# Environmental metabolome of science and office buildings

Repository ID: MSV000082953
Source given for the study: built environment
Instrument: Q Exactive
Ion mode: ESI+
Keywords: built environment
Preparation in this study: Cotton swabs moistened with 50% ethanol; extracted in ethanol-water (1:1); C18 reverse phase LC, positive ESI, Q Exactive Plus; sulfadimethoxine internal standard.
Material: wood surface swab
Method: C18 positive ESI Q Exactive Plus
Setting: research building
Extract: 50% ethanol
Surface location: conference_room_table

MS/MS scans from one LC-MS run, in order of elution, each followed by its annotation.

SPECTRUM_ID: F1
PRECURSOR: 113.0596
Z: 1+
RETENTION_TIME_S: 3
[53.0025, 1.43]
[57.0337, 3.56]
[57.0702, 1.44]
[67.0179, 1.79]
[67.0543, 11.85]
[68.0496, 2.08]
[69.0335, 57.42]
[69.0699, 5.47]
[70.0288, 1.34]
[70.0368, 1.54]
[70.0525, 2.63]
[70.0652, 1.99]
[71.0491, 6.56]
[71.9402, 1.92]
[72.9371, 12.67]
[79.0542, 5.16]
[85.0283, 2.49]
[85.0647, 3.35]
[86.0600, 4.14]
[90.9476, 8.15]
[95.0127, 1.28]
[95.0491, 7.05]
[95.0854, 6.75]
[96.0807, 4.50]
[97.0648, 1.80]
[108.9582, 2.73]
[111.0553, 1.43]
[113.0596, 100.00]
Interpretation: Composition C6H9O2+; not identified further. Confidence 1.00.
Peak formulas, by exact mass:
  113.0596 = C6H9O2+ (precursor)
  95.0491 = C6H7O+ (H2O lost)
  85.0647 = C5H9O+ (CO lost)
  85.0283 = C4H5O2+ (C2H4 lost)
  71.0491 = C4H7O+ (C2H2O lost)
  69.0699 = C5H9+ (CO2 lost)
  69.0335 = C4H5O+ (C2H4O lost)
  67.0543 = C5H7+ (CH2O2 lost)
  57.0337 = C3H5O+ (C3H4O lost)
Structure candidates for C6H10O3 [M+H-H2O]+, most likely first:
  (Hydroxyethyl)methacrylate, C=C(C)C(=O)OCCO 0.14
  other 0.86

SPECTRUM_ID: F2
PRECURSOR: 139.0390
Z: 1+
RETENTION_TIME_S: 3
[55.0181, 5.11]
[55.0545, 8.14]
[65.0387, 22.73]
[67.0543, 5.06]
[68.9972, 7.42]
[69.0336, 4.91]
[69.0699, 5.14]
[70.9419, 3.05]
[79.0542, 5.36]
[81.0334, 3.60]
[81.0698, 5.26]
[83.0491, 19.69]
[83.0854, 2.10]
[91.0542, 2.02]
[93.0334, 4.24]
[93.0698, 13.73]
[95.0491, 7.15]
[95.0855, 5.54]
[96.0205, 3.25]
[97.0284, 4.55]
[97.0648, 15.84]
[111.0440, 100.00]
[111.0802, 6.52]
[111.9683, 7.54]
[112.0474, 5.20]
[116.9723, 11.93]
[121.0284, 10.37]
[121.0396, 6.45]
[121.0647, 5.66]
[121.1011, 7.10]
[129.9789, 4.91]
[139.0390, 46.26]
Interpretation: Likely formula C7H6O3 ([M+H]+, ion C7H7O3+). Confidence 0.94.
Peak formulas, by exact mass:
  139.0390 = C7H7O3+ (precursor)
  121.0284 = C7H5O2+ (H2O lost)
  111.0440 = C6H7O2+ (CO lost)
  97.0284 = C5H5O2+ (C2H2O lost)
  95.0491 = C6H7O+ (CO2 lost)
  93.0334 = C6H5O+ (CH2O2 lost)
  83.0491 = C5H7O+ (C2O2 lost)
  69.0336 = C4H5O+ (C3H2O2 lost)
  68.9972 = C3HO2+ (C4H6O lost)
  67.0543 = C5H7+ (C2O3 lost)
  65.0387 = C5H5+ (C2H2O3 lost)
  55.0545 = C4H7+ (C3O3 lost)
  55.0181 = C3H3O+ (C4H4O2 lost)
Structure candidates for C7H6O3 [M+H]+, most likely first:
  COC1=CC(=O)C=CC1=O 0.13
  4-methoxycyclohexa-3,5-diene-1,2-dione, COC1=CC(=O)C(=O)C=C1 0.09
  3-methoxy-[1,2]benzoquinone, COC1=CC=CC(=O)C1=O 0.07
  2-hydroxy-5-methylcyclohexa-2,5-diene-1,4-dione, CC1=CC(=O)C(O)=CC1=O 0.05
  4-(hydroxymethyl)cyclohexa-3,5-diene-1,2-dione, O=C1C=CC(CO)=CC1=O 0.04
  other 0.62

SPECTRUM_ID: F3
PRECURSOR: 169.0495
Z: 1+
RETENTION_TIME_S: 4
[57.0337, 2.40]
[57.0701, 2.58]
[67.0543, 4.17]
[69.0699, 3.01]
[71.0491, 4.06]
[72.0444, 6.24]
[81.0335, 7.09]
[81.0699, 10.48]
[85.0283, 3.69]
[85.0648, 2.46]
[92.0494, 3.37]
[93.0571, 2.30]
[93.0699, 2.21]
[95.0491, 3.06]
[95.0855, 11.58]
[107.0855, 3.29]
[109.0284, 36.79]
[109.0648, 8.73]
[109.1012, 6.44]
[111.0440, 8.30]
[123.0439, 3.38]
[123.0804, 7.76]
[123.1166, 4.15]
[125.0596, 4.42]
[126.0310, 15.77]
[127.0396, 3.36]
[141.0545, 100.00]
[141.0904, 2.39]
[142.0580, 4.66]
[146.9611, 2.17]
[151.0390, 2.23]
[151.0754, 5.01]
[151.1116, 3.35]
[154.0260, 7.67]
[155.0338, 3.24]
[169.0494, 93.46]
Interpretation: Likely formula C8H8O4 ([M+H]+, ion C8H9O4+). Confidence 1.00.
Peak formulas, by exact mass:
  169.0494 = C8H9O4+ (precursor)
  141.0545 = C7H9O3+ (CO lost)
  126.0310 = C6H6O3+•
  125.0596 = C7H9O2+ (CO2 lost)
  111.0440 = C6H7O2+ (C2H2O2 lost)
  109.0284 = C6H5O2+ (C2H4O2 lost)
  81.0699 = C6H9+ (C2O4 lost)
  81.0335 = C5H5O+ (C3H4O3 lost)
  71.0491 = C4H7O+ (C4H2O3 lost)
  67.0543 = C5H7+
Structure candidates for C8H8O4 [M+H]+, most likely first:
  2,6-Dimethoxyquinone, COC1=CC(=O)C=C(OC)C1=O 0.27
  4,5-dimethoxycyclohexa-3,5-diene-1,2-dione, COC1=CC(=O)C(=O)C=C1OC 0.10
  2,5-Dimethoxy-1,4-benzoquinone, COC1=CC(=O)C(OC)=CC1=O 0.09
  3,5-dimethoxycyclohexa-3,5-diene-1,2-dione, COC1=CC(=O)C(=O)C(OC)=C1 0.08
  COC1=C(C)C(=O)C=C(O)C1=O (in silico) 0.03
  other 0.43
